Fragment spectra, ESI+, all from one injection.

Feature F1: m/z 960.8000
67.0543 73 C5H7+
79.0541 51 C6H7+
81.0698 96 C6H9+
91.0541 70 C7H7+
93.0697 67 C7H9+
95.0853 100 C7H11+
119.0855 54 C9H11+
121.1009 54 C9H13+
131.0853 49 C10H11+
615.5320 57 C40H71O4+
Call: Composition C62H106NO6+; not identified further. Class: Glycerolipids. Collision energy 27.5.

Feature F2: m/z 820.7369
57.0701 51 C4H9+
67.0542 55 C5H7+
71.0855 47 C5H11+
81.0697 96 C6H9+
95.0853 96 C7H11+
109.1010 47 C8H13+
521.4551 59 C33H61O4+
523.4708 100 C33H63O4+
547.4708 77 C35H63O4+
575.5023 60 C37H67O4+
Call: triacylglycerol; TG 48:2; C51H94O6; [M+NH4]+. Collision energy 27.5.

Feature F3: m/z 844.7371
67.0543 53 C5H7+
71.0855 59 C5H11+
81.0697 71 C6H9+
91.0541 44 C7H7+
95.0853 85 C7H11+
119.0854 51 C9H11+
133.1009 45 C10H13+
203.1791 65 C15H23+
269.2260 42 C20H29+
523.4711 100 C33H63O4+
Call: Ion C53H98NO6+, likely [M+NH4]+ of C53H94O6; structure open. Collision energy 27.5.

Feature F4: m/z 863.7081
60.0557 59
60.0808 63
67.0543 77 C5H7+
81.0698 92 C6H9+
95.0853 100 C7H11+
Call: Tentative composition C54H96NaO6+. Collision energy 27.5.

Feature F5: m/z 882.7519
67.0542 45 C5H7+
69.0699 28 C5H9+
71.0855 44 C5H11+
81.0697 67 C6H9+
85.1010 30 C6H13+
91.0540 32 C7H7+
95.0853 83 C7H11+
109.1010 38 C8H13+
131.0853 28 C10H11+
537.4868 100 C34H65O4+
Call: triacylglycerol; TG 53:6; C56H96O6; [M+NH4]+. Only the total of carbons and double bonds is known. Collision energy 27.5.

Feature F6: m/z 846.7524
67.0542 58 C5H7+
69.0698 34 C5H9+
71.0854 31 C5H11+
81.0697 81 C6H9+
83.0853 30 C6H11+
95.0853 79 C7H11+
109.1009 42 C8H13+
547.4706 74 C35H63O4+
549.4863 100 C35H65O4+
601.5176 40 C39H69O4+
Call: Level 3: TG 50:3 | C53H96O6 | [M+NH4]+. Sum composition; the individual chains are not resolved. Collision energy 27.5.

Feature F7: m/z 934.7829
67.0542 71 C5H7+
79.0541 37 C6H7+
81.0697 100 C6H9+
91.0540 46 C7H7+
93.0697 52 C7H9+
95.0854 98 C7H11+
105.0697 43 C8H9+
109.1009 46 C8H13+
119.0853 33 C9H11+
589.5174 98 C38H69O4+
Call: Composition C60H104NO6+; not identified further. Collision energy 27.5.

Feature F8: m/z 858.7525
67.0542 64 C5H7+
69.0699 27 C5H9+
81.0697 100 C6H9+
83.0853 23 C6H11+
93.0697 29 C7H9+
95.0853 89 C7H11+
109.1010 46 C8H13+
121.1008 22 C9H13+
561.4864 85 C36H65O4+
599.5023 28 C39H67O4+
Call: [M+NH4]+ of TG 51:4, C54H96O6 (rule-based lipid annotation). Collision energy 27.5.
